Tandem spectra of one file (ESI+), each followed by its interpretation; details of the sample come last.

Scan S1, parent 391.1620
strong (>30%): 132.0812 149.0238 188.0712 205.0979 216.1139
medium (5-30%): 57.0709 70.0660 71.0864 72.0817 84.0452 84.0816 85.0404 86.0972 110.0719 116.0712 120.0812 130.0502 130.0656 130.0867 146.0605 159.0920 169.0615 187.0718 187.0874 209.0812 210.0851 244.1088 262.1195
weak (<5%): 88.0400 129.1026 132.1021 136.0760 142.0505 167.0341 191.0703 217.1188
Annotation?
Ion C18H23N4O6+, likely [M+H]+ of C18H22N4O6; structure open. Confidence 1.00. Elutes at 11.1 min.
Candidates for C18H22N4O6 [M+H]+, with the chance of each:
  NC(CCC(=O)NCC(=O)NC(Cc1c[nH]c2ccccc12)C(=O)O)C(=O)O (in silico), p=0.09
  NC(CCC(=O)O)C(=O)NCC(=O)NC(Cc1c[nH]c2ccccc12)C(=O)O, p=0.06
  NCC(=O)NC(Cc1c[nH]c2ccccc12)C(=O)NC(CCC(=O)O)C(=O)O, p=0.04
  NCC(=O)NC(CCC(=O)O)C(=O)NC(Cc1c[nH]c2ccccc12)C(=O)O, p=0.03
  none of these, p=0.78
Peaks:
  57.0709: C4H9+
  70.0660: C4H8N+
  71.0864: C5H11+
  72.0817: C4H10N+
  84.0452: C4H6NO+
  84.0816: C5H10N+
  85.0404: C3H5N2O+
  86.0972: C5H12N+
  110.0719: C5H8N3+
  116.0712: C5H10NO2+
  120.0812: C8H10N+
  129.1026: C6H13N2O+
  130.0502: C5H8NO3+
  130.0656: C9H8N+
  130.0867: C6H12NO2+
  132.0812: C9H10N+
  132.1021: C6H14NO2+
  136.0760: C8H10NO+
  146.0605: C9H8NO+
  149.0238: C8H5O3+
  159.0920: C10H11N2+
  167.0341: C8H7O4+
  169.0615: C7H9N2O3+
  187.0718: C7H11N2O4+
  187.0874: C11H11N2O+
  188.0712: C11H10NO2+
  205.0979: C11H13N2O2+
  209.0812: C11H13O4+
  216.1139: C12H14N3O+
  244.1088: C13H14N3O2+
  262.1195: C13H16N3O3+

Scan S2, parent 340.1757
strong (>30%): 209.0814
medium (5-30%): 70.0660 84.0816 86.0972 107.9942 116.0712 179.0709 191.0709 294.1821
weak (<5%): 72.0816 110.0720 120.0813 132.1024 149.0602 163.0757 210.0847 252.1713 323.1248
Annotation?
Ion formula C17H26NO6+; adduct and structure open. Confidence 0.94. Elutes at 11.2 min.
Peaks:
  70.0660: C4H8N+
  84.0816: C5H10N+
  86.0972: C5H12N+
  107.9942: CH2NO5+
  116.0712: C5H10NO2+
  149.0602: C9H9O2+
  179.0709: C10H11O3+
  191.0709: C11H11O3+
  209.0814: C11H13O4+

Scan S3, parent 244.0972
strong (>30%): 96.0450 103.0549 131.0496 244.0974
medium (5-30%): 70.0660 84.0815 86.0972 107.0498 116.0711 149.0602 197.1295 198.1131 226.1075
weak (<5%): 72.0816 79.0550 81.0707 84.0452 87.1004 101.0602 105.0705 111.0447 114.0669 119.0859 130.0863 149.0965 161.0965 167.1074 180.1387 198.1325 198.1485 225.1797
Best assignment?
Ion formula C14H14NO3+; adduct and structure open. Confidence 0.99. Elutes at 11.3 min.
Peaks:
  70.0660: C4H8N+
  79.0550: C6H7+
  84.0452: C4H6NO+
  96.0450: C5H6NO+
  103.0549: C8H7+
  107.0498: C7H7O+
  131.0496: C9H7O+
  149.0602: C9H9O2+
  244.0974: C14H14NO3+ (precursor)

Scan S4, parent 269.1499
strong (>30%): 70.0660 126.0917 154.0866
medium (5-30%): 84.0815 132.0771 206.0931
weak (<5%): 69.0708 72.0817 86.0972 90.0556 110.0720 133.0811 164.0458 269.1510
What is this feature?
Ion C13H21N2O4+, likely [M+H]+ of C13H20N2O4; structure open. Confidence 0.98. Elutes at 11.3 min.
Candidates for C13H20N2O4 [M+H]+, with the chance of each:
  CCC(=O)N1CCCC1C(=O)N1CCCC1C(=O)O (in silico), p=0.18
  none of these, p=0.82
Peaks:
  69.0708: C5H9+
  70.0660: C4H8N+
  84.0815: C5H10N+
  126.0917: C7H12NO+
  154.0866: C8H12NO2+
  269.1510: C13H21N2O4+ (precursor)

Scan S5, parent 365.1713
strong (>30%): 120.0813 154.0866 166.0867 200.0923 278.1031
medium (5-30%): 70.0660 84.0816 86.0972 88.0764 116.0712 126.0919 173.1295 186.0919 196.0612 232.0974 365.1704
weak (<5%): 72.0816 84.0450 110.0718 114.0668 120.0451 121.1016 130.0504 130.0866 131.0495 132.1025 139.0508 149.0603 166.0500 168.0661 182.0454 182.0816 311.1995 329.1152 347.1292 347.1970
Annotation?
Ion C18H25N2O6+, likely [M+H]+ of C18H24N2O6; structure open. Class: Carboxylic acids and derivatives. Confidence 0.96. Elutes at 11.5 min.
Candidates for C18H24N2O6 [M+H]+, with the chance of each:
  CC(C)C(=O)NC(CCC(=O)NC(Cc1ccccc1)C(=O)O)C(=O)O (in silico), p=0.16
  CCCC(=O)NC(CCC(=O)NC(Cc1ccccc1)C(=O)O)C(=O)O (in silico), p=0.06
  none of these, p=0.78
Peaks:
  70.0660: C4H8N+
  84.0816: C5H10N+
  86.0972: C5H12N+
  88.0764: C4H10NO+
  116.0712: C5H10NO2+
  120.0813: C8H10N+
  126.0919: C7H12NO+
  154.0866: C8H12NO2+
  166.0867: C9H12NO2+
  173.1295: C8H17N2O2+
  182.0816: C9H12NO3+
  186.0919: C12H12NO+
  196.0612: C9H10NO4+
  200.0923: C9H14NO4+
  232.0974: C13H14NO3+
  278.1031: C14H16NO5+
  365.1704: C18H25N2O6+ (precursor)

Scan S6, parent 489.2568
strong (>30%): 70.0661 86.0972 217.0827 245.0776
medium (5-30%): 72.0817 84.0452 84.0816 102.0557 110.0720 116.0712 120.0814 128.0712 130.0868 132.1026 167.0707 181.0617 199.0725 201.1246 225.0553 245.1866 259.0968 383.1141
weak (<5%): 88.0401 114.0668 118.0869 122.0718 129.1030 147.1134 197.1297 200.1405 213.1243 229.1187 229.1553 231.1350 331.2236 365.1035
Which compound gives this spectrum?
Ion C21H37N4O9+, likely [M+H]+ of C21H36N4O9; structure open. Confidence 0.96. Elutes at 11.1 min.
Peaks:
  70.0661: C4H8N+
  72.0817: C4H10N+
  84.0452: C4H6NO+
  84.0816: C5H10N+
  86.0972: C5H12N+
  88.0401: C3H6NO2+
  102.0557: C4H8NO2+
  110.0720: C5H8N3+
  116.0712: C5H10NO2+
  120.0814: C8H10N+
  128.0712: C6H10NO2+
  129.1030: C6H13N2O+
  130.0868: C6H12NO2+
  132.1026: C6H14NO2+
  167.0707: C9H11O3+
  181.0617: C8H9N2O3+
  199.0725: C8H11N2O4+
  200.1405: C9H18N3O2+
  201.1246: C9H17N2O3+
  213.1243: C10H17N2O3+
  217.0827: C8H13N2O5+
  225.0553: C14H9O3+
  245.0776: C9H13N2O6+
  245.1866: C12H25N2O3+

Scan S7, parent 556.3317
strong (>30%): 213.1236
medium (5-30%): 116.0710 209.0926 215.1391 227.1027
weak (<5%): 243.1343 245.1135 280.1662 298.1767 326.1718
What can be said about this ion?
No confident match or formula. Elutes at 11.1 min.

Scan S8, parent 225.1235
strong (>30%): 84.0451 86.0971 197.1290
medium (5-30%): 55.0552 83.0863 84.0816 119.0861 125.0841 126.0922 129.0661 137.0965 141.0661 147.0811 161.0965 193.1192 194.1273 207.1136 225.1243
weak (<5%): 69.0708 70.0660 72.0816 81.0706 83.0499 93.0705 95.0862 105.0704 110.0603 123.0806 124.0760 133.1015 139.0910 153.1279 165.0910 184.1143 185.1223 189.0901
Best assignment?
Tentative composition C11H17N2O3+. Confidence 0.87. Elutes at 11.2 min.
Peaks:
  55.0552: C4H7+
  83.0863: C6H11+
  84.0451: C4H6NO+
  84.0816: C5H10N+
  86.0971: C5H12N+
  119.0861: C9H11+
  124.0760: C7H10NO+
  126.0922: C7H12NO+
  129.0661: C5H9N2O2+
  133.1015: C10H13+
  137.0965: C9H13O+
  141.0661: C6H9N2O2+
  147.0811: C10H11O+
  153.1279: C10H17O+
  197.1290: C10H17N2O2+
  207.1136: C11H15N2O2+
  225.1243: C11H17N2O3+ (precursor)

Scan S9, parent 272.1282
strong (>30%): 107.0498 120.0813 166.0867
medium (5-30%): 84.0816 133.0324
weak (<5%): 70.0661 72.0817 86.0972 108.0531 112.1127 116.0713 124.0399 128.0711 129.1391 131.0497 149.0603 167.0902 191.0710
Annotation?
[M+H]+ of C16H17NO3; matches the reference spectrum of O=C(O)C(Cc1ccccc1)NCc1ccccc1O. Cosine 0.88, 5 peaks. Elutes at 11.2 min.
Peaks:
  107.0498: C7H7O+ (piece *Cc1ccccc1O)
  120.0813: C8H10N+ phenylalanine immonium
  131.0497: C9H7O+
  149.0603: C9H9O2+ (piece *C(Cc1ccccc1)C(=O)O)
  166.0867: C9H12NO2+ (piece *NC(Cc1ccccc1)C(=O)O)

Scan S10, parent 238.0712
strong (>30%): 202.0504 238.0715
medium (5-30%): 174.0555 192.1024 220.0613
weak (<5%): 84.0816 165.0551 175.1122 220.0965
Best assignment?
Ion formula C11H12NO5+; adduct and structure open. Confidence 0.94. Elutes at 11.3 min.
Peaks:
  165.0551: C9H9O3+
  174.0555: C10H8NO2+
  202.0504: C11H8NO3+
  220.0613: C11H10NO4+
  238.0715: C11H12NO5+ (precursor)

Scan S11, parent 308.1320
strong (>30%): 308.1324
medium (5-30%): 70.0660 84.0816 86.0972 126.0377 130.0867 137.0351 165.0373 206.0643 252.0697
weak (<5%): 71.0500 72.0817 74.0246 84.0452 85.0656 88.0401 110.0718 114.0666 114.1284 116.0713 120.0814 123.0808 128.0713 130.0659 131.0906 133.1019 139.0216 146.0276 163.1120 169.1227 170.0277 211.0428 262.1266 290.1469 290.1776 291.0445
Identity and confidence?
Ion C16H22NO3S+; neutral C16H21NO3S, RDBE 7; structure open. Elutes at 11.2 min.
Peaks:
  70.0660: C4H8N+
  71.0500: C4H7O+
  72.0817: C4H10N+
  74.0246: C2H4NO2+
  84.0452: C4H6NO+
  84.0816: C5H10N+
  85.0656: C5H9O+
  86.0972: C5H12N+
  88.0401: C3H6NO2+
  114.1284: C7H16N+
  116.0713: C5H10NO2+
  120.0814: C8H10N+
  123.0808: C8H11O+
  126.0377: C6H8NS+
  128.0713: C6H10NO2+
  130.0659: C9H8N+
  130.0867: C6H12NO2+
  133.1019: C10H13+
  139.0216: C7H7OS+
  146.0276: C5H8NO2S+
  163.1120: C11H15O+
  165.0373: C9H9OS+
  169.1227: C10H17O2+
  170.0277: C7H8NO2S+
  206.0643: C11H12NOS+
  211.0428: C10H11O3S+
  252.0697: C12H14NO3S+
  262.1266: C15H20NOS+
  308.1324: C16H22NO3S+ (precursor)

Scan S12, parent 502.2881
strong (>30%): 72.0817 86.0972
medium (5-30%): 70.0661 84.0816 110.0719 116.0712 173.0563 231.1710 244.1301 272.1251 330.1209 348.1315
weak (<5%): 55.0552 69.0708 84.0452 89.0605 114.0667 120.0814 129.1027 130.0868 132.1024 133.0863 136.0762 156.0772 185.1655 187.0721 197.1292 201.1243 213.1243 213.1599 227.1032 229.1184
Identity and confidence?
Ion C22H40N5O8+, likely [M+H]+ of C22H39N5O8; structure open. Confidence 0.95. Elutes at 11.1 min.
Peaks:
  70.0661: C4H8N+
  72.0817: C4H10N+
  84.0816: C5H10N+
  86.0972: C5H12N+
  89.0605: C4H9O2+
  110.0719: C5H8N3+
  116.0712: C5H10NO2+
  129.1027: C6H13N2O+
  173.0563: C6H9N2O4+
  185.1655: C10H21N2O+
  231.1710: C11H23N2O3+
  244.1301: C10H18N3O4+
  272.1251: C11H18N3O5+
  330.1209: C14H20NO8+

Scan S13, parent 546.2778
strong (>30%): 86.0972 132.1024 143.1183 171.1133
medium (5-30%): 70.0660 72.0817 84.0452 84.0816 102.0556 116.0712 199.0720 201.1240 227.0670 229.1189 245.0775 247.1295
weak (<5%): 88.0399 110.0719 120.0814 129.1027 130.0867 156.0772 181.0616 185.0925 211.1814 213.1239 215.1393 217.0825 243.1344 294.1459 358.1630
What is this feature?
Ion formula C23H40N5O10+; adduct and structure open. Confidence 1.00. Elutes at 11.1 min.
Peaks:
  70.0660: C4H8N+
  72.0817: C4H10N+
  84.0452: C4H6NO+
  84.0816: C5H10N+
  86.0972: C5H12N+
  102.0556: C4H8NO2+
  116.0712: C5H10NO2+
  132.1024: C6H14NO2+
  143.1183: C7H15N2O+
  171.1133: C8H15N2O2+
  199.0720: C8H11N2O4+
  201.1240: C9H17N2O3+
  227.0670: C9H11N2O5+
  229.1189: C10H17N2O4+
  245.0775: C9H13N2O6+
  247.1295: C10H19N2O5+

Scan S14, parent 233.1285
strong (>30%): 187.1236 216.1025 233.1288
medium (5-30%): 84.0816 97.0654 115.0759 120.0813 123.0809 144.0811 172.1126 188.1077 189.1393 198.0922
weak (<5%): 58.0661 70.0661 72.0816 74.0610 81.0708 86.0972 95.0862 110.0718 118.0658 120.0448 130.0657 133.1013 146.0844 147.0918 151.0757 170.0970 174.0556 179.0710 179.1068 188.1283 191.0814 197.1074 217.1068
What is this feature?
Ion formula C13H17N2O2+; adduct and structure open. Confidence 0.99. Elutes at 11.4 min.
Peaks:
  70.0661: C4H8N+
  84.0816: C5H10N+
  86.0972: C5H12N+
  97.0654: C6H9O+
  115.0759: C6H11O2+
  120.0813: C8H10N+
  123.0809: C8H11O+
  144.0811: C10H10N+
  151.0757: C9H11O2+
  170.0970: C12H12N+
  172.1126: C12H14N+
  187.1236: C12H15N2+
  188.1077: C12H14NO+
  189.1393: C12H17N2+
  198.0922: C13H12NO+
  216.1025: C13H14NO2+
  233.1288: C13H17N2O2+ (precursor)

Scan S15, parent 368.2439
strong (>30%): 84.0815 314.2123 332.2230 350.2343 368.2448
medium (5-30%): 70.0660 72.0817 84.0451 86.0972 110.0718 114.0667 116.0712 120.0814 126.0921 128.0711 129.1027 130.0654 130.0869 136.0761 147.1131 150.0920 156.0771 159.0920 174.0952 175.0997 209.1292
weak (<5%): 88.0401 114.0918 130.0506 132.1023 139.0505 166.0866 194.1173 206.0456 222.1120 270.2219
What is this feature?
Ion formula C20H34NO5+; adduct and structure open. Confidence 0.99. Elutes at 11.4 min.
Peaks:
  70.0660: C4H8N+
  72.0817: C4H10N+
  84.0451: C4H6NO+
  84.0815: C5H10N+
  86.0972: C5H12N+
  88.0401: C3H6NO2+
  116.0712: C5H10NO2+
  120.0814: C8H10N+
  126.0921: C7H12NO+
  128.0711: C6H10NO2+
  130.0506: C5H8NO3+
  130.0654: C9H8N+
  130.0869: C6H12NO2+
  132.1023: C6H14NO2+
  136.0761: C8H10NO+
  150.0920: C9H12NO+
  166.0866: C9H12NO2+
  175.0997: C11H13NO+•
  314.2123: C20H28NO2+
  332.2230: C20H30NO3+
  350.2343: C20H32NO4+
  368.2448: C20H34NO5+ (precursor)

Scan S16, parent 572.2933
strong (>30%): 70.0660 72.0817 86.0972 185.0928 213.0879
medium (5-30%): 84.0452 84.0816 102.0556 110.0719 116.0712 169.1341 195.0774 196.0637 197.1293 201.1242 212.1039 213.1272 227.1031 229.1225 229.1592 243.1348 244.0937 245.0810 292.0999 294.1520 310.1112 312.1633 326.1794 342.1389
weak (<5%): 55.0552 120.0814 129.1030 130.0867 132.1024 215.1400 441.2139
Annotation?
Ion C25H42N5O10+, likely [M+H]+ of C25H41N5O10; structure open. Class: Polypeptides. Confidence 0.94. Elutes at 11.0 min.
Peaks:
  55.0552: C4H7+
  70.0660: C4H8N+
  72.0817: C4H10N+
  84.0452: C4H6NO+
  84.0816: C5H10N+
  86.0972: C5H12N+
  102.0556: C4H8NO2+
  110.0719: C5H8N3+
  116.0712: C5H10NO2+
  120.0814: C8H10N+
  129.1030: C6H13N2O+
  130.0867: C6H12NO2+
  132.1024: C6H14NO2+
  169.1341: C9H17N2O+
  185.0928: C8H13N2O3+
  195.0774: C9H11N2O3+
  196.0637: C10H6N5+
  197.1293: C10H17N2O2+
  201.1242: C9H17N2O3+
  212.1039: C9H14N3O3+
  213.0879: C9H13N2O4+
  213.1272: C13H15N3+•
  215.1400: C10H19N2O3+
  227.1031: C10H15N2O4+
  229.1592: C16H21O+
  243.1348: C11H19N2O4+
  244.0937: C9H14N3O5+
  292.0999: C6H18N3O10+
  310.1112: C19H12N5+
  312.1633: C22H20N2+•

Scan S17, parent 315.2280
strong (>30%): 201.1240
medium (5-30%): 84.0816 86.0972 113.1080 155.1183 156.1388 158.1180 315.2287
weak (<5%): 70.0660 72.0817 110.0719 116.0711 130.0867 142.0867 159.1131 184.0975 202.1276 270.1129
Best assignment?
Tentative composition C16H31N2O4+. Confidence 0.81. Elutes at 11.2 min.
Peaks:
  70.0660: C4H8N+
  84.0816: C5H10N+
  86.0972: C5H12N+
  113.1080: C6H13N2+
  142.0867: C7H12NO2+
  155.1183: C8H15N2O+
  156.1388: C9H18NO+
  158.1180: C8H16NO2+
  201.1240: C9H17N2O3+
  315.2287: C16H31N2O4+ (precursor)

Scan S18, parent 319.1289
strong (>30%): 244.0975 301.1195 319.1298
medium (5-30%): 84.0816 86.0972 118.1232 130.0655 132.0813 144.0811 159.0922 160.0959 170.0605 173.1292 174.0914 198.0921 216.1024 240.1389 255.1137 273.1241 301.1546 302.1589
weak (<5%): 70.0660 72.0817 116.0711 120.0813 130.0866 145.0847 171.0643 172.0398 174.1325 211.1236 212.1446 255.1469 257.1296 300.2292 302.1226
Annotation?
Tentative composition C16H19N2O5+. Confidence 0.82. Elutes at 11.4 min.
Peaks:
  84.0816: C5H10N+
  86.0972: C5H12N+
  130.0655: C9H8N+
  132.0813: C9H10N+
  144.0811: C10H10N+
  159.0922: C10H11N2+
  170.0605: C11H8NO+
  174.0914: C11H12NO+
  198.0921: C13H12NO+
  212.1446: C15H18N+
  216.1024: C13H14NO2+
  244.0975: C14H14NO3+
  255.1137: C15H15N2O2+
  257.1296: C15H17N2O2+
  273.1241: C15H17N2O3+
  301.1195: C16H17N2O4+
  319.1298: C16H19N2O5+ (precursor)

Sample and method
Sample origin: Mus musculus
Acquired on: Q-Exactive
Study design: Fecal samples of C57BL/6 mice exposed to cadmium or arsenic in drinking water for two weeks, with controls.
Strain: C57BL/6
Medium: drinking water
Material: feces
Time: 2 weeks exposure
Method: nanoLC Q-Exactive positive DDA
Title: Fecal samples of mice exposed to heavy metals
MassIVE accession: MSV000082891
